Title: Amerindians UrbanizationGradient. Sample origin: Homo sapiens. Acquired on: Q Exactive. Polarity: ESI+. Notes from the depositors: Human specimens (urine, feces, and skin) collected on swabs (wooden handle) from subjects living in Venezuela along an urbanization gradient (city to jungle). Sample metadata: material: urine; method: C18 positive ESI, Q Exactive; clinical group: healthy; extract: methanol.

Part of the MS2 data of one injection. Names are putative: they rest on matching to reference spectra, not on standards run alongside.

spec = Spectrum(title="F1", precursorMz=302.1958, z="1+", rtSec=70, peakList=[(57.034,5,"C3H5O+"),(60.081,16,"C3H10N+"),(81.070,17,"C6H9+"),(83.061,3),(84.045,13,"C4H6NO+"),(85.029,100,"C4H5O2+"),(95.086,25,"C7H11+"),(101.071,4),(102.055,2),(102.091,8,"C5H12NO+"),(103.039,12,"C4H7O3+"),(109.065,7,"C7H9O+"),(123.081,24,"C8H11O+"),(123.117,2),(127.075,7,"C7H11O2+"),(129.066,8),(130.050,14,"C5H8NO3+"),(137.060,14,"C8H9O2+"),(138.063,3),(141.091,12,"C8H13O2+"),(144.102,4),(147.077,5),(154.086,6,"C8H12NO2+"),(155.071,3),(172.097,12,"C8H14NO3+"),(225.113,6,"C12H17O4+ loss of C3H11NO"),(265.118,2),(302.196,70,"C15H28NO5+ (precursor)")])
ID: Lipid: CAR 8:1;O (C15H27NO5, [M+H]+). Only the carbons, unsaturation and extra oxygens of the chain are known.

spec = Spectrum(title="F2", precursorMz=244.1545, z="1+", rtSec=70, peakList=[(60.081,5,"C3H10N+"),(83.049,13,"C5H7O+"),(84.081,3),(85.029,100,"C4H5O2+"),(91.054,2),(101.060,5,"C5H9O2+"),(109.029,3),(126.022,4),(185.081,28,"C9H13O4+ loss of C3H9N"),(244.155,25,"C12H22NO4+ (precursor)")])
ID: Ion formula C12H22NO4+; adduct and structure open.

spec = Spectrum(title="F3", precursorMz=232.1182, z="1+", rtSec=71, peakList=[(55.055,4,"C4H7+"),(57.070,43,"C4H9+"),(72.081,56,"C4H10N+"),(83.049,4,"C5H7O+"),(83.061,4),(84.045,37,"C4H6NO+"),(85.029,31,"C4H5O2+"),(85.065,14,"C5H9O+"),(86.097,45,"C5H12N+"),(87.100,4),(102.055,24,"C4H8NO2+"),(107.049,8,"C7H7O+"),(110.060,5,"C6H8NO+"),(129.066,7),(130.050,100,"C5H8NO3+"),(137.060,4),(144.048,18),(147.077,7),(148.061,73,"C5H10NO4+ loss of C5H8O"),(151.075,7,"C9H11O2+ loss of CH7NO3"),(155.071,7,"C8H11O3+ loss of C2H7NO2"),(156.012,6),(162.058,8),(168.048,7),(173.081,6,"C8H13O4+ loss of C2H5NO"),(174.022,7),(196.133,6),(214.144,5)])
ID: C10H18NO5+; most likely C10H17NO5 as [M+H]+. No structure assigned.
Structure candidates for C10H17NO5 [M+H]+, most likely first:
  CC(C)CC(=O)NC(CCC(=O)O)C(=O)O, p=18%
  2-(2-methylbutanoylamino)pentanedioic acid, CCC(C)C(=O)NC(CCC(=O)O)C(=O)O, p=10%
  other, p=72%

spec = Spectrum(title="F4", precursorMz=261.1450, z="1+", rtSec=71, peakList=[(69.070,2),(84.045,36,"C4H6NO+"),(84.081,2),(86.097,100,"C5H12N+"),(87.026,4),(87.100,2),(125.023,2),(128.107,2),(130.050,20,"C5H8NO3+"),(132.102,68,"C6H14NO2+"),(142.050,2,"C6H8NO3+"),(162.022,9),(168.066,5),(170.118,3,"C9H16NO2+ loss of C2H5NO3"),(197.129,5),(198.113,17,"C10H16NO3+ loss of CH5NO2"),(203.082,2),(244.118,13,"C11H18NO5+ loss of NH3"),(245.093,3),(261.146,13,"C11H21N2O5+ (precursor)")])
ID: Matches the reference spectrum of gamma-Glutamylleucine. Formula C11H20N2O5, ion [M+H]+, structure CC(C)CC(NC(=O)CCC(N)C(=O)O)C(=O)O. Isomers are not excluded.

spec = Spectrum(title="F5", precursorMz=255.1340, z="1+", rtSec=72, peakList=[(82.065,9,"C5H8N+"),(84.081,45,"C5H10N+"),(100.076,73,"C5H10NO+"),(105.034,45,"C7H5O+"),(112.051,32),(126.092,9,"C7H12NO+"),(130.086,9,"C6H12NO2+"),(134.097,90,"C9H12N+"),(136.076,12,"C8H10NO+"),(146.097,15,"C10H12N+"),(148.112,8,"C10H14N+"),(150.092,12,"C9H12NO+"),(162.092,7,"C10H12NO+ loss of C2H7NO3"),(167.118,29,"C9H15N2O+ loss of C3H4O3"),(169.134,100,"C9H17N2O+ loss of C3H2O3"),(173.108,6,"C11H13N2+ loss of CH6O4"),(174.091,10,"C11H12NO+ loss of CH7NO3"),(177.055,8,"C10H9O3+ loss of C2H10N2O"),(191.118,18,"C11H15N2O+ loss of CH2O2 + H2O"),(192.102,36,"C11H14NO2+ loss of CH5NO2"),(197.129,27,"C10H17N2O2+ loss of C2H2O2"),(208.097,16,"C11H14NO3+ loss of CH5NO"),(209.097,71),(209.129,59,"C11H17N2O2+ loss of CH2O2"),(213.123,5,"C10H17N2O3+ loss of C2H2O"),(237.076,7),(237.124,11,"C12H17N2O3+ loss of H2O"),(255.134,39,"C12H19N2O4+ (precursor)")])
ID: Best ion formula, uncertain: C12H19N2O4+.
